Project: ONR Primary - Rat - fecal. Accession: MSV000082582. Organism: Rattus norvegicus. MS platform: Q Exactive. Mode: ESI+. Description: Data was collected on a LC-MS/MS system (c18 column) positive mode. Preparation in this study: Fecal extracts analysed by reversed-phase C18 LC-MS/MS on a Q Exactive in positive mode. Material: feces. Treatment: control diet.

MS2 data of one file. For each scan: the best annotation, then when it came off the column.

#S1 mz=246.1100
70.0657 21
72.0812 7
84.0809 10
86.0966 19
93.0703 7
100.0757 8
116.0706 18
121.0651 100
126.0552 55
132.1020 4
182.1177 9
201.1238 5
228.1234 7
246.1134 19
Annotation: The ion is C14H16NO3+. Observed at 0.69 min.
Peaks: 70.0657 = C4H8N+ loss of C10H8O3; 72.0812 = C4H10N+ loss of C10H6O3; 84.0809 = C5H10N+ loss of C9H6O3; 93.0703 = C7H9+ loss of C7H7NO3; 100.0757 = C5H10NO+ loss of C9H6O2; 116.0706 = C5H10NO2+ loss of C9H6O; 121.0651 = C8H9O+ loss of C6H7NO2; 126.0552 = C6H8NO2+ loss of C8H8O; 246.1134 = C14H16NO3+ (precursor)

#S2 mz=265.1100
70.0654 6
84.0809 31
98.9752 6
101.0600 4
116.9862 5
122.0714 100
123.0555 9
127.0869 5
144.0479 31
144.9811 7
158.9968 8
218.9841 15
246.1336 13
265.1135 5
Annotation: The ion is C12H17N4OS+. Observed at 0.30 min.
Peaks: 70.0654 = C4H8N+ loss of C8H9N3OS; 84.0809 = C5H10N+ loss of C7H7N3OS; 122.0714 = C6H8N3+ loss of C6H9NOS; 123.0555 = C6H7N2O+ loss of C6H10N2S; 127.0869 = C6H11N2O+ loss of C6H6N2S; 144.0479 = C6H10NOS+ loss of C6H7N3; 265.1135 = C12H17N4OS+ (precursor)

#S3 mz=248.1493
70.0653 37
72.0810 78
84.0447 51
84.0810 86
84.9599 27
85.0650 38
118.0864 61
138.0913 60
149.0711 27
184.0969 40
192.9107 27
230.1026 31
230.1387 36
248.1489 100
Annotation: Ion C11H22NO5+, likely [M+H]+ of C11H21NO5; structure open. Observed at 0.44 min.
Peaks: 70.0653 = C4H8N+ loss of C7H14O5; 72.0810 = C4H10N+ loss of C7H12O5; 84.0447 = C4H6NO+ loss of C7H16O4; 84.0810 = C5H10N+ loss of C6H12O5; 85.0650 = C5H9O+ loss of C6H13NO4; 118.0864 = C5H12NO2+ loss of C6H10O3; 138.0913 = C8H12NO+ loss of C3H10O4; 184.0969 = C9H14NO3+ loss of C2H8O2; 230.1387 = C11H20NO4+ loss of H2O; 248.1489 = C11H22NO5+ (precursor)

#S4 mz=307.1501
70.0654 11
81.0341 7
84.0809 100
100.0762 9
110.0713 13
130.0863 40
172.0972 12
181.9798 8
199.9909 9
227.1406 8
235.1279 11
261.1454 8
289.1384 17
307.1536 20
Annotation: Ion C12H23N2O7+, likely [M+H]+ of C12H22N2O7; structure open. Class: Carboxylic acids and derivatives. Observed at 0.32 min.
Peaks: 70.0654 = C4H8N+; 81.0341 = C5H5O+; 84.0809 = C5H10N+; 100.0762 = C5H10NO+; 130.0863 = C6H12NO2+ loss of C6H11NO5; 172.0972 = C8H14NO3+ loss of C4H9NO4; 261.1454 = C11H21N2O5+ loss of CH2O2; 307.1536 = C12H23N2O7+ (precursor)

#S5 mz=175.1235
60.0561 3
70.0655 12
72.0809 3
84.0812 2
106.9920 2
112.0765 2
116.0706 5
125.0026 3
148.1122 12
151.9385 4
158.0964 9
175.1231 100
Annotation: The ion is C11H15N2+. Observed at 0.62 min.
Peaks: 70.0655 = C4H8N+ loss of C7H7N; 72.0809 = C4H10N+ loss of C7H5N; 84.0812 = C5H10N+ loss of C6H5N; 148.1122 = C10H14N+ loss of HCN; 158.0964 = C11H12N+ loss of NH3; 175.1231 = C11H15N2+ (precursor)

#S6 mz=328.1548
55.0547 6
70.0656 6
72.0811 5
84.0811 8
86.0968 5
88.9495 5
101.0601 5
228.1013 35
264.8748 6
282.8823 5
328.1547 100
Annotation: The ion is C19H22NO4+. Observed at 2.53 min.
Possible structures for C19H22NO4 [M]+ (probability): COc1cc(C=Cc2cccc[n+]2CCCCC(=O)O)ccc1O, p=0.16; COc1cc(C=Cc2cc[n+](CCCCC(=O)O)cc2)ccc1O, p=0.09; not listed, p=0.75
Peaks: 55.0547 = C4H7+; 70.0656 = C4H8N+; 72.0811 = C4H10N+; 84.0811 = C5H10N+; 86.0968 = C5H12N+; 101.0601 = C5H9O2+; 228.1013 = C14H14NO2+ loss of C5H8O2; 328.1547 = C19H22NO4+ (precursor)

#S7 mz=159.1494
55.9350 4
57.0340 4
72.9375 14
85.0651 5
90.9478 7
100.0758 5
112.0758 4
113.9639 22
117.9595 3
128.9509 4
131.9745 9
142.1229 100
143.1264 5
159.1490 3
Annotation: Ion C8H19N2O+, likely [M+H]+ of C8H18N2O; structure open. Observed at 0.52 min.
Possible structures for C8H18N2O [M+H]+ (probability): N-(3-aminopropyl)pentanamide, CCCCC(=O)NCCCN (in silico), p=0.05; putrescine-C4:0, CCCC(=O)NCCCCN, p=0.05; 5-amino-N-propylpentanamide, CCCNC(=O)CCCCN, p=0.03; not listed, p=0.87
Peaks: 85.0651 = C5H9O+ loss of C3H10N2; 100.0758 = C5H10NO+ loss of C3H9N; 142.1229 = C8H16NO+ loss of NH3; 159.1490 = C8H19N2O+ (precursor)

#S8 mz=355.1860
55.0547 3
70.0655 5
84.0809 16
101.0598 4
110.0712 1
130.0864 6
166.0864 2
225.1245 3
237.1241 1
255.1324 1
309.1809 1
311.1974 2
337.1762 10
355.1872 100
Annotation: Ion C17H27N2O6+, likely [M+H]+ of C17H26N2O6; structure open. Observed at 0.43 min.
Peaks: 55.0547 = C4H7+; 70.0655 = C4H8N+; 84.0809 = C5H10N+; 101.0598 = C5H9O2+; 130.0864 = C6H12NO2+; 166.0864 = C9H12NO2+ loss of C8H15NO4; 225.1245 = C11H17N2O3+ loss of C6H10O3; 237.1241 = C12H17N2O3+ loss of C5H10O3; 309.1809 = C16H25N2O4+ loss of CH2O2; 311.1974 = C16H27N2O4+ loss of CO2; 337.1762 = C17H25N2O5+ loss of H2O; 355.1872 = C17H27N2O6+ (precursor)

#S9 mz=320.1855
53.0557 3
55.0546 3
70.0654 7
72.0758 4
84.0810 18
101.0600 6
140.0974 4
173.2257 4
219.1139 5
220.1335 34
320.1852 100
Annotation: The ion is C18H26NO4+. Observed at 2.55 min.
Peaks: 55.0546 = C4H7+; 70.0654 = C4H8N+; 84.0810 = C5H10N+; 101.0600 = C5H9O2+; 220.1335 = C13H18NO2+ loss of C5H8O2; 320.1852 = C18H26NO4+ (precursor)

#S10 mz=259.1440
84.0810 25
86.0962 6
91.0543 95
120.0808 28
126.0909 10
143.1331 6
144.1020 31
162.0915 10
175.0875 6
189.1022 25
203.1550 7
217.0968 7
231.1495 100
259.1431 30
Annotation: The ion is C15H19N2O2+. Observed at 3.16 min.
Possible structures for C15H18N2O2 [M+H]+ (probability): 3-benzyl-6-(2-methylpropylidene)piperazine-2,5-dione, CC(C)C=C1NC(=O)C(Cc2ccccc2)NC1=O, p=0.43; O=C1NC(Cc2ccccc2)C(=O)N2CCCCC12, p=0.03; not listed, p=0.54
Peaks: 84.0810 = C5H10N+ loss of C10H9NO2; 86.0962 = C5H12N+ loss of C10H7NO2; 91.0543 = C7H7+ loss of C8H12N2O2; 120.0808 = C8H10N+ loss of C7H9NO2; 126.0909 = C7H12NO+ loss of C8H7NO; 144.1020 = C7H14NO2+ loss of C8H5N; 162.0915 = C10H12NO+ loss of C5H7NO; 175.0875 = C10H11N2O+ loss of C5H8O; 189.1022 = C11H13N2O+ loss of C4H6O; 203.1550 = C13H19N2+ loss of C2O2; 217.0968 = C12H13N2O2+ loss of C3H6; 231.1495 = C14H19N2O+ loss of CO; 259.1431 = C15H19N2O2+ (precursor)

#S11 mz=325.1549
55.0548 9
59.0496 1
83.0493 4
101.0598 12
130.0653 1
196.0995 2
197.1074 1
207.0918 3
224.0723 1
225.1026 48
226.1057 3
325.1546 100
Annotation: Best formula C19H20N2O3 as [M+H]+; not identified further. Observed at 2.71 min.
Peaks: 55.0548 = C4H7+; 83.0493 = C5H7O+; 101.0598 = C5H9O2+; 207.0918 = C14H11N2+ loss of C5H10O3; 225.1026 = C14H13N2O+ loss of C5H8O2; 325.1546 = C19H21N2O3+ (precursor)

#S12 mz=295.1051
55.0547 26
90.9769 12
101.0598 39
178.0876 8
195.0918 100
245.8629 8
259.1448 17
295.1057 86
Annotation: The ion is C15H16N2NaO3+. This ion alone may not settle the call. Observed at 3.05 min.
Peaks: 55.0547 = C4H7+; 101.0598 = C5H9O2+ loss of C10H7N2NaO; 195.0918 = C13H11N2+ loss of C2H5NaO3; 295.1057 = C15H16N2NaO3+ (precursor)

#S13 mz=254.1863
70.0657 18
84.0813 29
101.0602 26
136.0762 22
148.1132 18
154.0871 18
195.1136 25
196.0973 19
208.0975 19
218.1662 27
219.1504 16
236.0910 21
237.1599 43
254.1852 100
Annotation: The ion is C13H24N3O2+. Observed at 0.63 min.
Peaks: 70.0657 = C4H8N+ loss of C9H16N2O2; 84.0813 = C5H10N+ loss of C8H14N2O2; 101.0602 = C5H9O2+ loss of C8H15N3; 136.0762 = C8H10NO+ loss of C5H14N2O; 148.1132 = C10H14N+ loss of C3H10N2O2; 154.0871 = C8H12NO2+ loss of C5H12N2; 195.1136 = C10H15N2O2+ loss of C3H9N; 218.1662 = C13H20N3+ loss of 2 H2O; 219.1504 = C13H19N2O+ loss of H2O + NH3; 237.1599 = C13H21N2O2+ loss of NH3; 254.1852 = C13H24N3O2+ (precursor)

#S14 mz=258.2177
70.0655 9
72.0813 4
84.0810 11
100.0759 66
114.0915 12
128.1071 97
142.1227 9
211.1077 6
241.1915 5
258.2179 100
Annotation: Ion C13H28N3O2+, likely [M+H]+ of C13H27N3O2; structure open. Observed at 0.51 min.
Possible structures for C13H27N3O2 [M+H]+ (probability): CCCC(=O)NCCCCNCCCNC(C)=O (in silico), p=0.12; CCCC(=O)NCCCNCCCCNC(C)=O (in silico), p=0.07; not listed, p=0.81
Peaks: 70.0655 = C4H8N+ loss of C9H20N2O2; 72.0813 = C4H10N+ loss of C9H18N2O2; 84.0810 = C5H10N+ loss of C8H18N2O2; 100.0759 = C5H10NO+ loss of C8H18N2O; 114.0915 = C6H12NO+ loss of C7H16N2O; 128.1071 = C7H14NO+ loss of C6H14N2O; 142.1227 = C8H16NO+ loss of C5H12N2O; 241.1915 = C13H25N2O2+ loss of NH3; 258.2179 = C13H28N3O2+ (precursor)

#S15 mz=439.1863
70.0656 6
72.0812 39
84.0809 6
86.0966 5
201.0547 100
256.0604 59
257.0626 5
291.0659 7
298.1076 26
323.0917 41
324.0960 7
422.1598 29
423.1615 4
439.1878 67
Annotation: Tentative composition C24H27N2O6+. Observed at 2.96 min.
Peaks: 70.0656 = C4H8N+; 72.0812 = C4H10N+; 84.0809 = C5H10N+; 86.0966 = C5H12N+; 201.0547 = C12H9O3+; 256.0604 = C14H10NO4+ loss of C10H17NO2; 291.0659 = C18H11O4+ loss of C6H16N2O2; 298.1076 = C17H16NO4+ loss of C7H11NO2; 323.0917 = C19H15O5+ loss of C5H12N2O; 422.1598 = C24H24NO6+ loss of NH3; 439.1878 = C24H27N2O6+ (precursor)

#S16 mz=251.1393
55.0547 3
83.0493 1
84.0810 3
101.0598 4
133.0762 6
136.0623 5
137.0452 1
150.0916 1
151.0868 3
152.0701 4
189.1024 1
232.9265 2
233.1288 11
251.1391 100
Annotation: The ion is C13H19N2O3+. Observed at 0.54 min.
Peaks: 55.0547 = C4H7+ loss of C9H12N2O3; 83.0493 = C5H7O+ loss of C8H12N2O2; 84.0810 = C5H10N+ loss of C8H9NO3; 101.0598 = C5H9O2+ loss of C8H10N2O; 133.0762 = C8H9N2+ loss of C5H10O3; 136.0623 = C7H8N2O+•; 150.0916 = C9H12NO+ loss of C4H7NO2; 151.0868 = C8H11N2O+ loss of C5H8O2; 152.0701 = C8H10NO2+ loss of C5H9NO; 189.1024 = C11H13N2O+ loss of C2H6O2; 233.1288 = C13H17N2O2+ loss of H2O; 251.1391 = C13H19N2O3+ (precursor)

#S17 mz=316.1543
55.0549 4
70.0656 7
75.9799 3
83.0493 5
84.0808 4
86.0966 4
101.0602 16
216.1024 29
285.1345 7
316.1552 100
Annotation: The ion is C18H22NO4+. Observed at 1.22 min.
Peaks: 55.0549 = C4H7+; 70.0656 = C4H8N+; 83.0493 = C5H7O+; 84.0808 = C5H10N+; 86.0966 = C5H12N+; 101.0602 = C5H9O2+; 216.1024 = C13H14NO2+ loss of C5H8O2; 316.1552 = C18H22NO4+ (precursor)

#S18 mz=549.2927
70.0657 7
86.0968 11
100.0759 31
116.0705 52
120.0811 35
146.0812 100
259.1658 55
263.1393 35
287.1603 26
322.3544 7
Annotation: Ion C27H41N4O8+, likely [M+H]+ of C27H40N4O8; structure open. Class: Carboxylic acids and derivatives. Observed at 3.21 min.
Peaks: 70.0657 = C4H8N+; 86.0968 = C5H12N+; 100.0759 = C5H10NO+; 116.0705 = C5H10NO2+; 120.0811 = C8H10N+; 146.0812 = C6H12NO3+; 259.1658 = C12H23N2O4+; 263.1393 = C14H19N2O3+; 287.1603 = C13H23N2O5+

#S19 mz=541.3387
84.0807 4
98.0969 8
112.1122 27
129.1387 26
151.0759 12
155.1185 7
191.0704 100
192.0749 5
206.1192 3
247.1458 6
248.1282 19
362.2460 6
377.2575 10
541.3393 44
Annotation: Ion C30H45N4O5+, likely [M+H]+ of C30H44N4O5; structure open. Observed at 2.54 min.
Peaks: 84.0807 = C5H10N+; 98.0969 = C6H12N+; 112.1122 = C7H14N+; 129.1387 = C7H17N2+; 151.0759 = C9H11O2+; 155.1185 = C8H15N2O+; 191.0704 = C11H11O3+; 248.1282 = C14H18NO3+; 377.2575 = C25H33N2O+ loss of C5H12N2O4; 541.3393 = C30H45N4O5+ (precursor)

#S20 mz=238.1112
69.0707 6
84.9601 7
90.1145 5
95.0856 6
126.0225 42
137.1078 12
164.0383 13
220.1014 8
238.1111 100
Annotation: The ion is C9H20NO4S+. Observed at 1.73 min.
Peaks: 69.0707 = C5H9+ loss of C4H11NO4S; 95.0856 = C7H11+ loss of C2H9NO4S; 126.0225 = C2H8NO3S+ loss of C7H12O; 164.0383 = C5H10NO3S+ loss of C4H10O; 238.1111 = C9H20NO4S+ (precursor)

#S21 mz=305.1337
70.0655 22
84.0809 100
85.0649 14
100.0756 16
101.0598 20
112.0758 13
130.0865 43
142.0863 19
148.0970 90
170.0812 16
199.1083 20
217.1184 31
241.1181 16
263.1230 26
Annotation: Ion C12H21N2O7+, likely [M+H]+ of C12H20N2O7; structure open. Observed at 0.44 min.
Peaks: 70.0655 = C4H8N+; 84.0809 = C5H10N+; 85.0649 = C5H9O+; 100.0756 = C5H10NO+; 101.0598 = C5H9O2+; 112.0758 = C6H10NO+ loss of C6H11NO6; 130.0865 = C6H12NO2+ loss of C6H9NO5; 142.0863 = C7H12NO2+ loss of C5H9NO5; 148.0970 = C6H14NO3+ loss of C6H7NO4; 170.0812 = C8H12NO3+ loss of C4H9NO4; 199.1083 = C9H15N2O3+ loss of C3H6O4; 217.1184 = C9H17N2O4+ loss of C3H4O3; 241.1181 = C11H17N2O4+ loss of CH2O2 + H2O; 263.1230 = C10H19N2O6+ loss of C2H2O

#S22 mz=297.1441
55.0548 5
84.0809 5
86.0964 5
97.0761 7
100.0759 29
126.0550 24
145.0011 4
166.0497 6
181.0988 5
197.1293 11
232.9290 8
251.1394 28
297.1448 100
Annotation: Tentative composition C14H21N2O5+. Observed at 1.28 min.
Peaks: 55.0548 = C4H7+; 84.0809 = C5H10N+; 86.0964 = C5H12N+; 97.0761 = C5H9N2+; 100.0759 = C5H10NO+ loss of C9H11NO4; 126.0550 = C6H8NO2+ loss of C8H13NO3; 145.0011 = C4H3NO5+•; 166.0497 = C8H8NO3+ loss of C6H13NO2; 197.1293 = C10H17N2O2+ loss of C4H4O3; 251.1394 = C13H19N2O3+ loss of CH2O2; 297.1448 = C14H21N2O5+ (precursor)

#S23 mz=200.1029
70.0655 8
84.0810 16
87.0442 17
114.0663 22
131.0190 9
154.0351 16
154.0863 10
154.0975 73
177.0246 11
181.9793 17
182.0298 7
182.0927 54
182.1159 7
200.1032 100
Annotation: The ion is C8H14N3O3+. Observed at 0.34 min.
Peaks: 70.0655 = C4H8N+ loss of C4H6N2O3; 84.0810 = C5H10N+ loss of C3H4N2O3; 87.0442 = C4H7O2+ loss of C4H7N3O; 114.0663 = C4H8N3O+ loss of C4H6O2; 154.0975 = C7H12N3O+ loss of CH2O2; 182.0927 = C8H12N3O2+ loss of H2O; 200.1032 = C8H14N3O3+ (precursor)

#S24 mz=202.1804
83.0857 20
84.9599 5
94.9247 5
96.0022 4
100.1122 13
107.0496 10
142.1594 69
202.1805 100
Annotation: The ion is C11H24NO2+. Observed at 2.17 min.
Peaks: 83.0857 = C6H11+ loss of C5H13NO2; 100.1122 = C6H14N+ loss of C5H10O2; 142.1594 = C9H20N+ loss of C2H4O2; 202.1805 = C11H24NO2+ (precursor)

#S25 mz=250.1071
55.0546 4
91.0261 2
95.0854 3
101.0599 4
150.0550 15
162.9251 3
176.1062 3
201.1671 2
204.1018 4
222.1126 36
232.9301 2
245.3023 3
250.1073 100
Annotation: The ion is C13H16NO4+. Observed at 3.36 min.
Peaks: 55.0546 = C4H7+ loss of C9H9NO4; 95.0854 = C7H11+ loss of C6H5NO4; 101.0599 = C5H9O2+ loss of C8H7NO2; 150.0550 = C8H8NO2+ loss of C5H8O2; 176.1062 = C11H14NO+ loss of C2H2O3; 204.1018 = C12H14NO2+ loss of CH2O2; 222.1126 = C12H16NO3+ loss of CO; 250.1073 = C13H16NO4+ (precursor)

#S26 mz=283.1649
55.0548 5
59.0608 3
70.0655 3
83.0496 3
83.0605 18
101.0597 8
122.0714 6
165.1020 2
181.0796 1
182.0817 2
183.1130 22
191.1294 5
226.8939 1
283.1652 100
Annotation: Tentative composition C14H23N2O4+. This ion alone may not settle the call. Observed at 0.93 min.
Peaks: 55.0548 = C4H7+; 59.0608 = C2H7N2+; 70.0655 = C4H8N+; 83.0496 = C5H7O+; 83.0605 = C4H7N2+; 101.0597 = C5H9O2+ loss of C9H14N2O2; 165.1020 = C9H13N2O+ loss of C5H10O3; 182.0817 = C9H12NO3+ loss of C5H11NO; 183.1130 = C9H15N2O2+ loss of C5H8O2; 283.1652 = C14H23N2O4+ (precursor)

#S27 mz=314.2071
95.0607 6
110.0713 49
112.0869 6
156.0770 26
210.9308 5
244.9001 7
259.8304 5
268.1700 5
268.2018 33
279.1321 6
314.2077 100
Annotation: The ion is C15H28N3O4+. Observed at 1.00 min.
Peaks: 95.0607 = C5H7N2+; 110.0713 = C5H8N3+; 112.0869 = C5H10N3+; 156.0770 = C6H10N3O2+ loss of C9H18O2; 268.2018 = C14H26N3O2+ loss of CH2O2; 314.2077 = C15H28N3O4+ (precursor)

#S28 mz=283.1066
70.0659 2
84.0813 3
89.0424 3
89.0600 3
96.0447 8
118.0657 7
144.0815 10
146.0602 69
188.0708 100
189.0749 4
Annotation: The ion is C16H15N2O3+. Observed at 2.25 min.
Possible structures for C16H15N2O3 [M]+ (probability): O=C(O)C(Cc1c[nH]c2ccccc12)[n+]1cccc(O)c1 (in silico), p=0.23; not listed, p=0.77
Peaks: 96.0447 = C5H6NO+ loss of C11H9NO2; 118.0657 = C8H8N+ loss of C8H7NO3; 144.0815 = C10H10N+ loss of C6H5NO3; 146.0602 = C9H8NO+ loss of C7H7NO2; 188.0708 = C11H10NO2+ loss of C5H5NO

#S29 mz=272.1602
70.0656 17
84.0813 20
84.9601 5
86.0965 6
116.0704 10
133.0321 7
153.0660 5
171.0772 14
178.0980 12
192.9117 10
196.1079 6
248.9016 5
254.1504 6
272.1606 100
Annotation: Tentative composition C12H22N3O4+. Observed at 0.56 min.
Peaks: 70.0656 = C4H8N+; 84.0813 = C5H10N+ loss of C7H12N2O4; 86.0965 = C5H12N+ loss of C7H10N2O4; 116.0704 = C5H10NO2+ loss of C7H12N2O2; 153.0660 = C7H9N2O2+ loss of C5H13NO2; 171.0772 = C7H11N2O3+ loss of C5H11NO; 178.0980 = C9H12N3O+ loss of C3H10O3; 196.1079 = C9H14N3O2+ loss of C3H8O2; 254.1504 = C12H20N3O3+ loss of H2O; 272.1606 = C12H22N3O4+ (precursor)
